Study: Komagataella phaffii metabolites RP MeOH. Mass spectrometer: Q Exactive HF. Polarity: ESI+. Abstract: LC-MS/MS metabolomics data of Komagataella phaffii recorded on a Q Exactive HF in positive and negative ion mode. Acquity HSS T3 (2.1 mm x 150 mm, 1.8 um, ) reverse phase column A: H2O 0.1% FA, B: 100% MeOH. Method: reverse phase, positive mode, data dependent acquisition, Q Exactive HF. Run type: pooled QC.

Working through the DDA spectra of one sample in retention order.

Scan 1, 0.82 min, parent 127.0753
tall [above 40% of base peak]: 81.0699 [C6H9+ (loss of CH2O2)] 109.0285. medium [10-40%]: 57.0338 [C3H5O+ (loss of C4H6O)] 71.0492 [C4H7O+ (loss of C3H4O)] 79.0543 [C6H7+ (loss of CH4O2)] 81.0336 [C5H5O+ (loss of C2H6O)] 85.0284 [C4H5O2+ (loss of C3H6)] 85.0648 [C5H9O+ (loss of C2H2O)] 99.0805 [C6H11O+ (loss of CO)] 109.0648 [C7H9O+ (loss of H2O)] 127.0758 [C7H11O2+ precursor]. short [below 10%]: 55.0181 [C3H3O+ (loss of C4H8O)] 67.0545 [C5H7+ (loss of C2H4O2)] 83.0492 [C5H7O+ (loss of C2H4O)].
Interpretation: The ion is C7H11O2+. Estimated probability 1.00.

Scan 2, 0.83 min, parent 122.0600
tall [above 40% of base peak]: 79.0542 [C6H7+ (loss of HNCO)] 105.0336 [C7H5O+ (loss of NH3)] 122.0601 [C7H8NO+ precursor]. short [below 10%]: 69.9883 80.0495 94.0651 [C6H8N+ (loss of CO)] 95.0491 [C6H7O+ (loss of HCN)] 101.0576 104.0494 107.0730.
Interpretation: The ion is C7H8NO+. Estimated probability 1.00.

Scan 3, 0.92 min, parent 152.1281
tall [above 40% of base peak]: 59.0493 [C3H7O+ (loss of C3H11NO2)]. medium [10-40%]: 89.0595 [C4H9O2+ (loss of C2H9NO)] 90.0632. short [below 10%]: 73.0285 [C3H5O2+ (loss of C3H13NO)] 110.0600 117.0907 [C6H13O2+ (loss of H2O + NH3)] 123.9654 133.9500 134.0965 140.0453 142.9757 147.1410.
Interpretation: Likely formula C6H14O3 ([M+NH4]+, ion C6H18NO3+). Likely class: Organooxygen compounds. Estimated probability 0.97.
Candidates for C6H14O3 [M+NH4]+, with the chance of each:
1,1'-oxydi-2-propanol, CC(O)COCC(C)O, p=4%
poly(propylene glycol) macromolecule, CC(O)COC(C)CO, p=4%
2-(1-hydroxypropan-2-yloxy)propan-1-ol, CC(CO)OC(C)CO, p=3%
other, p=89%

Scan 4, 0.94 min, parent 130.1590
tall [above 40% of base peak]: 88.1121 [C5H14N+ (loss of C3H6)] 130.1591 [C8H20N+ precursor]. short [below 10%]: 71.0491 74.0600 74.0964 84.0444 84.0807 86.0964 88.0757.
Interpretation: The ion is C8H20N+. Likely class: Organonitrogen compounds. Estimated probability 1.00.

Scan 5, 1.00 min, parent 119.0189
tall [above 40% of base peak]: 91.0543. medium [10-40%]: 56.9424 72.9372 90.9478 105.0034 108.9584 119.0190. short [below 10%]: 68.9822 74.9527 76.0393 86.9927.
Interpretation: Unknown.

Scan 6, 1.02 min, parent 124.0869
tall [above 40% of base peak]: 81.0448 [C4H5N2+ (loss of C2H5N)] 124.0870 [C6H10N3+ precursor]. medium [10-40%]: 95.0604 [C5H7N2+ (loss of CH3N)]. short [below 10%]: 69.0448 80.0496 97.0761 99.0553 107.0604 [C6H7N2+ (loss of NH3)].
Interpretation: The ion is C6H10N3+. Estimated probability 1.00.

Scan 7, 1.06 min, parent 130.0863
tall [above 40% of base peak]: 84.0809 [C5H10N+ (loss of CH2O2)]. medium [10-40%]: 88.1121 130.0864 [C6H12NO2+ precursor].
Interpretation: Likely formula C6H11NO2 ([M+H]+, ion C6H12NO2+). Likely class: Carboxylic acids and derivatives. Estimated probability 0.94.
Candidates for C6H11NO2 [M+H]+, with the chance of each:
cycloleucine, NC1(C(=O)O)CCCC1, p=11%
other, p=89%

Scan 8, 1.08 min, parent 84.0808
tall [above 40% of base peak]: 56.0497 [C3H6N+ (loss of C2H4)] 84.0808 [C5H10N+ precursor]. short [below 10%]: 55.0545 [C4H7+ (loss of CH3N)] 67.0543 [C5H7+ (loss of NH3)].
Interpretation: The ion is C5H10N+. Estimated probability 1.00.
Candidates, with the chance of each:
Prolinol, OCC1CCCN1 as [M+H-H2O]+, p=14%
piperidin-3-ol, OC1CCCNC1 as [M+H-H2O]+, p=10%
Tetrahydropyridine, C1=CNCCC1 as [M+H]+, p=5%
other, p=71%

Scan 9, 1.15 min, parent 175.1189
tall [above 40% of base peak]: 60.0558 70.0652 [C4H8N+] 116.0706 [C5H10NO2+ (piece *CCCC(N)C(=O)O)] 175.1190 [C6H15N4O2+ precursor]. medium [10-40%]: 130.0975 [C5H12N3O+ (loss of CH3NO)] 158.0925 [C6H12N3O2+ (loss of NH3)]. short [below 10%]: 72.0808 [C4H10N+] 112.0869 [C5H10N3+ (loss of CH5NO2)] 157.1085 [C6H13N4O+ (loss of H2O)].
Interpretation: [M+H]+ of Arginine (C6H14N4O2); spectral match. N=C(N)NCCCC(N)C(=O)O. Class: Carboxylic acids and derivatives.

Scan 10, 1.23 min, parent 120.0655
tall [above 40% of base peak]: 56.0497 [C3H6N+ (loss of CH2O2 + H2O)] 74.0601 [C3H8NO+ (loss of CH2O2)]. medium [10-40%]: 102.0550 [C4H8NO2+ (loss of H2O)]. short [below 10%]: 57.0337 84.0444 120.0656 [C4H10NO3+ precursor].
Interpretation: Likely formula C4H9NO3 ([M+H]+, ion C4H10NO3+). Likely class: Carboxylic acids and derivatives. Estimated probability 1.00.
Candidates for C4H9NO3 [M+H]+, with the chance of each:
threonine, CC(O)C(N)C(=O)O, p=13%
other, p=87%

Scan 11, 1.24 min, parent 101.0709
tall [above 40% of base peak]: 84.0444 [C4H6NO+ (loss of NH3)]. medium [10-40%]: 56.0497 [C3H6N+ (loss of CH3NO)]. short [below 10%]: 55.0545 59.0494 83.0492.
Interpretation: The ion is C4H9N2O+. Estimated probability 1.00.

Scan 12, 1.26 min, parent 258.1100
tall [above 40% of base peak]: 104.1070 [C5H14NO+]. medium [10-40%]: 124.9998 [C2H6O4P+] 258.1099 [C8H21NO6P+ precursor]. short [below 10%]: 60.0810 [C3H10N+] 86.0964 [C5H12N+] 184.0733 [C5H15NO4P+ (loss of C3H6O2)].
Interpretation: [M]+, C8H21NO6P, C[N+](C)(C)CCOP(=O)(O)OCC(O)CO, Glycero-3-phosphocholine [level 2]. (Lipids and lipid-like molecules > Glycerophospholipids)

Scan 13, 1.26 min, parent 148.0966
tall [above 40% of base peak]: 84.0445 [C4H6NO+ (loss of C2H8O2)]. medium [10-40%]: 102.0550 [C4H8NO2+ (loss of C2H6O)] 130.0500. short [below 10%]: 56.0497.
Interpretation: The ion is C6H14NO3+. Estimated probability 1.00.

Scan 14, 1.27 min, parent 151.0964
tall [above 40% of base peak]: 89.0597 [C4H9O2+ (loss of C2H6O2)]. medium [10-40%]: 85.0478 133.0575. short [below 10%]: 84.0444 87.0521 95.0856 103.0583 105.0627 107.0703 [C4H11O3+ (loss of C2H4O)] 107.0855 109.1013 123.0805 133.0861 151.0965 [C6H15O4+ precursor].
Interpretation: Likely formula C6H14O4 ([M+H]+, ion C6H15O4+). Likely class: Organooxygen compounds. Estimated probability 1.00.
Candidates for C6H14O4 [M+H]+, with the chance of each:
Triethylene glycol, OCCOCCOCCO, p=47%
other, p=53%

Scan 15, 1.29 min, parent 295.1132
tall [above 40% of base peak]: 148.0605 [C5H10NO4+]. medium [10-40%]: 84.0445 [C4H6NO+] 102.0550 [C4H8NO2+] 130.0499 [C5H8NO3+] 196.8780. short [below 10%]: 174.8964 220.9319.
Interpretation: The ion is C10H19N2O8+. Likely class: Carboxylic acids and derivatives. Estimated probability 1.00.

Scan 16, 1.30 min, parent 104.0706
tall [above 40% of base peak]: 87.0441 [C4H7O2+ (loss of NH3)]. medium [10-40%]: 60.0810 [C3H10N+ (loss of CO2)] 69.0336 [C4H5O+ (loss of H2O + NH3)] 86.0601 [C4H8NO+ (loss of H2O)]. short [below 10%]: 58.0654 68.0496 [C4H6N+ (loss of 2 H2O)] 104.0706 [C4H10NO2+ precursor].
Interpretation: Neutral formula C4H9NO2 ([M+H]+); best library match gamma-Aminobutyric acid, SMILES C(=O)(O)CCCN. The spectrum does not separate it from 3-aminoisobutanoic acid (CC(CN)C(=O)O). Compound class: Carboxylic acids and derivatives.

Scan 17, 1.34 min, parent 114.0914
tall [above 40% of base peak]: 86.0601 [C4H8NO+ (loss of C2H4)] 114.0914 [C6H12NO+ precursor]. medium [10-40%]: 55.0181 [C3H3O+ (loss of C3H9N)] 68.0496 [C4H6N+ (loss of C2H6O)] 96.0444. short [below 10%]: 56.0498 60.0446 69.0336 [C4H5O+ (loss of C2H7N)] 69.0700 70.0652 72.0445 79.0543 96.0808 97.0285.
Interpretation: The ion is C6H12NO+. Likely class: Pyrrolidines. Estimated probability 1.00.

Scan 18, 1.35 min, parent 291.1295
tall [above 40% of base peak]: 70.0652 [C4H8N+] 291.1298 [C10H19N4O6+ precursor]. medium [10-40%]: 88.0394 [C3H6NO2+] 116.0706 [C5H10NO2+ (piece *CCCC(N)C(=O)O)] 133.0972 [C5H13N2O2+ (piece *NCCCC(N)C(=O)O)] 158.0925 159.0765 [C6H11N2O3+] 176.0667 [C5H10N3O4+ (piece *NC(=N)NC(CC(=O)O)C(=O)O)]. short [below 10%]: 115.0866 [C5H11N2O+] 134.0448 [C4H8NO4+ (piece *NC(CC(=O)O)C(=O)O)] 158.0562 [C5H8N3O3+] 228.0979 [C9H14N3O4+ (loss of CH5NO2)] 246.1084 [C9H16N3O5+ (loss of CH3NO)] 273.1192 [C10H17N4O5+ (loss of H2O)].
Interpretation: Argininosuccinic acid, C10H18N4O6, [M+H]+, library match (level 2). SMILES N=C(NCCCC(N)C(=O)O)NC(CC(=O)O)C(=O)O. Class: Organic acids and derivatives > Carboxylic acids and derivatives.

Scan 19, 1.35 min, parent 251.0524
tall [above 40% of base peak]: 57.0338 [C3H5O+] 69.0336 [C4H5O+] 99.0441 [C5H7O2+] 117.0547 [C5H9O3+] 135.0652 [C5H11O4+] 153.0759 [C5H13O5+ (loss of H3PO4)]. medium [10-40%]: 59.0494 [C3H7O+] 71.0128 71.0492 [C4H7O+] 73.0285 [C3H5O2+]. short [below 10%]: 87.0440 [C4H7O2+] 98.9843 [H4O4P+] 130.9628 223.0100.
Interpretation: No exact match. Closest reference: Sorbitol-6-phosphate, O=P(O)(O)OCC(O)C(O)C(O)C(O)CO ([M+H]+ 263.0526), shifted by -12.0000 (-C). That gives C5H16O9P+. The link is tentative.

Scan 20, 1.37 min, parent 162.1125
tall [above 40% of base peak]: 162.1126 [C7H16NO3+ precursor]. medium [10-40%]: 60.0810 [C3H10N+] 103.0390 [C4H7O3+ (loss of C3H9N)]. short [below 10%]: 72.0444 85.0285 [C4H5O2+ (loss of C3H11NO)] 102.0914 [C5H12NO+ (loss of C2H4O2)] 116.0707 127.0754 [C7H11O2+ (loss of H2O + NH3)] 134.0682 144.0656.
Interpretation: The ion is C7H16NO3+. Estimated probability 1.00.

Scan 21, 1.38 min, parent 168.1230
tall [above 40% of base peak]: 74.0237 89.0597 [C4H9O2+ (loss of C2H9NO2)] 151.0966 [C6H15O4+ (loss of NH3)]. medium [10-40%]: 56.0497 77.0221 102.0549. short [below 10%]: 75.0267 76.0279 107.0703 [C4H11O3+ (loss of C2H7NO)] 107.0856 108.0891 133.0860 [C6H13O3+ (loss of H2O + NH3)] 138.0551 151.0226.
Interpretation: The ion is C6H18NO4+. Likely class: Organooxygen compounds. Estimated probability 0.99.

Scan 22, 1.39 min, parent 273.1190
tall [above 40% of base peak]: 70.0652 [C4H8N+] 116.0706 [C5H10NO2+] 158.0560 [C5H8N3O3+] 273.1191 [C10H17N4O5+ precursor]. medium [10-40%]: 98.0349 [C3H4N3O+] 140.0454 [C5H6N3O2+]. short [below 10%]: 210.0873 [C9H12N3O3+ (loss of CH5NO2)] 228.0978.
Interpretation: The ion is C10H17N4O5+. Likely class: Carboxylic acids and derivatives. Estimated probability 0.98.

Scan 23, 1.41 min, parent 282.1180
tall [above 40% of base peak]: 84.0444 [C4H6NO+] 130.0500 [C5H8NO3+]. medium [10-40%]: 102.0550 [C4H8NO2+] 148.0605 [C5H10NO4+]. short [below 10%]: 57.0337 69.0336 99.0440 117.0545 132.0658 246.0969 [C10H16NO6+ (loss of 2 H2O)] 253.9491 264.1074 [C10H18NO7+ (loss of H2O)] 282.1181 [C10H20NO8+ precursor].
Interpretation: Likely formula C10H19NO8 ([M+H]+, ion C10H20NO8+). Likely class: Carboxylic acids and derivatives. Estimated probability 0.98.
Candidates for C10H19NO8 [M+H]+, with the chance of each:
NC(CCC(=O)OCC(O)C(O)C(O)CO)C(=O)O (in silico), p=13%
NC(CCC(=O)O)C(=O)OCC(O)C(O)C(O)CO (in silico), p=4%
other, p=83%

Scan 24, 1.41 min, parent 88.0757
tall [above 40% of base peak]: 70.0652 [C4H8N+ (loss of H2O)] 88.0757 [C4H10NO+ precursor]. medium [10-40%]: 59.0598 71.0492 [C4H7O+ (loss of NH3)]. short [below 10%]: 53.0388 58.0653 60.0445 60.0810 [C3H10N+ (loss of CO)].
Interpretation: Ion formula probably C4H10NO+. May be an in-source fragment. Estimated probability 0.90.

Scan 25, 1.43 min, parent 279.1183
tall [above 40% of base peak]: 81.0335 [C5H5O+] 97.0285 [C5H5O2+] 130.0500 [C5H8NO3+] 149.0234 [C8H5O3+] 208.0605 [C10H10NO4+ (loss of H9NO3)] 225.0869 [C10H13N2O4+ (loss of 3 H2O)] 243.0976 [C10H15N2O5+ (loss of 2 H2O)]. medium [10-40%]: 84.0445 [C4H6NO+] 98.9842 179.0816 [C9H11N2O2+] 180.0656 [C9H10NO3+ (loss of CH9NO4)] 226.0709 [C10H12NO5+ (loss of 2 H2O + NH3)] 261.1083 [C10H17N2O6+ (loss of H2O)] 279.1187 [C10H19N2O7+ precursor].
Interpretation: Likely formula C10H18N2O7 ([M+H]+, ion C10H19N2O7+). Likely class: Carboxylic acids and derivatives. Estimated probability 0.95.

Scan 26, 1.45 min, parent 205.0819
tall [above 40% of base peak]: 76.0393 [C2H6NO2+] 84.0444 [C4H6NO+] 130.0499 [C5H8NO3+ (loss of C2H5NO2)] 142.0499 [C6H8NO3+ (loss of CH5NO2)]. medium [10-40%]: 188.0554 [C7H10NO5+ (loss of NH3)] 205.0820 [C7H13N2O5+ precursor]. short [below 10%]: 56.0497 [C3H6N+] 87.0441 102.0550 [C4H8NO2+ (piece *CCC(N)C(=O)O)] 114.0550 [C5H8NO2+ (loss of C2H5NO3)] 149.0234 159.0764 [C6H11N2O3+ (loss of CH2O2)] 176.9739.
Interpretation: Level 2: Glutamylglycine | C7H12N2O5 | [M+H]+ | NC(CCC(=O)NCC(=O)O)C(=O)O. Belongs to Carboxylic acids and derivatives.

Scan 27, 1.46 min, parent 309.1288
tall [above 40% of base peak]: 130.0499 [C5H8NO3+] 208.0605 [C10H10NO4+] 225.0870 [C10H13N2O4+ (loss of CH8O4)] 273.1080 [C11H17N2O6+ (loss of 2 H2O)] 291.1184 [C11H19N2O7+ (loss of H2O)]. medium [10-40%]: 81.0335 [C5H5O+] 84.0444 [C4H6NO+] 97.0285 [C5H5O2+] 238.0710 [C11H12NO5+ (loss of H9NO3)] 256.0814 [C11H14NO6+ (loss of 2 H2O + NH3)] 309.1292 [C11H21N2O8+ precursor]. short [below 10%]: 157.0609 [C6H9N2O3+] 162.0549 [C9H8NO2+] 226.0713 [C10H12NO5+ (loss of CH9NO3)].
Interpretation: Likely formula C11H20N2O8 ([M+H]+, ion C11H21N2O8+). Likely class: Carboxylic acids and derivatives. Estimated probability 1.00.
Candidates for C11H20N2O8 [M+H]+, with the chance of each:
NC(=O)CCC(NCC(=O)C(O)C(O)C(O)CO)C(=O)O, p=45%
NC(=O)CCC(NC(C=O)C(O)C(O)C(O)CO)C(=O)O (in silico), p=3%
other, p=52%

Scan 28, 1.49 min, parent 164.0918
tall [above 40% of base peak]: 164.0919 [C6H14NO4+ precursor]. medium [10-40%]: 116.0707 [C5H10NO2+ (loss of CH4O2)] 118.0863 [C5H12NO2+ (loss of CH2O2)]. short [below 10%]: 55.9345 56.0497 72.0443 [C3H6NO+ (loss of C3H8O3)] 73.0284 [C3H5O2+ (loss of C3H9NO2)] 100.0758 [C5H10NO+ (loss of CH2O2 + H2O)] 102.0550 [C4H8NO2+ (loss of C2H6O2)] 123.9450 135.9695 146.0812 [C6H12NO3+ (loss of H2O)] 147.0891 152.1582.
Interpretation: The ion is C6H14NO4+. Likely class: Carboxylic acids and derivatives. Estimated probability 1.00.
Candidates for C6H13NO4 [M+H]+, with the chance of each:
Bicine, O=C(O)CN(CCO)CCO, p=37%
CC[N+]([O-])(CCO)CC(=O)O (in silico), p=8%
other, p=55%

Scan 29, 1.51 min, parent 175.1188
tall [above 40% of base peak]: 60.0558 70.0652 [C4H8N+] 116.0706 [C5H10NO2+ (piece *CCCC(N)C(=O)O)] 175.1190 [C6H15N4O2+ precursor]. medium [10-40%]: 130.0975 [C5H12N3O+ (loss of CH3NO)] 158.0925 [C6H12N3O2+ (loss of NH3)]. short [below 10%]: 72.0808 [C4H10N+] 112.0869 [C5H10N3+ (loss of CH5NO2)] 114.1026 [C5H12N3+ (loss of CH3NO2)] 115.0866 [C5H11N2O+ (loss of CH4N2O)] 156.9744 157.1084 [C6H13N4O+ (loss of H2O)].
Interpretation: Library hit: Arginine; C6H14N4O2; [M+H]+; N=C(N)NCCCC(N)C(=O)O. Belongs to Organic acids and derivatives / Carboxylic acids and derivatives.

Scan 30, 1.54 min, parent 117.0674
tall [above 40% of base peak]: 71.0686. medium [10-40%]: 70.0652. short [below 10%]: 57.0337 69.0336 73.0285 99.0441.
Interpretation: Unknown.

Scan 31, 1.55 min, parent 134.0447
tall [above 40% of base peak]: 74.0237 [C2H4NO2+ (loss of C2H4O2)] 88.0393 [C3H6NO2+ (loss of CH2O2)]. medium [10-40%]: 88.0216 116.0343 [C4H6NO3+ (loss of H2O)]. short [below 10%]: 134.0448 [C4H8NO4+ precursor].
Interpretation: [M+H]+ of C4H7NO4: Aspartic acid, NC(CC(=O)O)C(=O)O. Likely class: Carboxylic acids and derivatives. Estimated probability 0.95.
Candidates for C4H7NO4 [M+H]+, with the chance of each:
Aspartic acid, NC(CC(=O)O)C(=O)O, p=95%
other, p=5%

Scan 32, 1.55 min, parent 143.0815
tall [above 40% of base peak]: 81.0448 [C4H5N2+ (loss of C2H6O2)] 95.0604 [C5H7N2+ (loss of CH4O2)] 125.0710 [C6H9N2O+ (loss of H2O)] 143.0816 [C6H11N2O2+ precursor]. short [below 10%]: 55.0545 60.0809 70.0652 [C4H8N+ (loss of C2H3NO2)] 83.0603 84.0808 97.0648 97.1013 99.0552 130.0863.
Interpretation: Likely formula C6H10N2O2 ([M+H]+, ion C6H11N2O2+). Estimated probability 0.97.

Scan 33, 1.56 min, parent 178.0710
tall [above 40% of base peak]: 96.0443 [C5H6NO+ (loss of CH6O4)] 114.0550 [C5H8NO2+ (loss of CH2O2 + H2O)] 132.0656 [C5H10NO3+ (loss of CH2O2)] 132.1019 178.0710 [C6H12NO5+ precursor]. medium [10-40%]: 73.0285 [C3H5O2+] 74.0236 [C2H4NO2+] 86.0602 [C4H8NO+ (loss of C2H4O4)] 97.0285 [C5H5O2+ (loss of CH7NO3)] 132.9588 142.0499 [C6H8NO3+ (loss of 2 H2O)] 160.0605 [C6H10NO4+ (loss of H2O)]. short [below 10%]: 88.0216 114.9481.
Interpretation: The ion is C6H12NO5+. Likely class: Carboxylic acids and derivatives. Estimated probability 1.00.
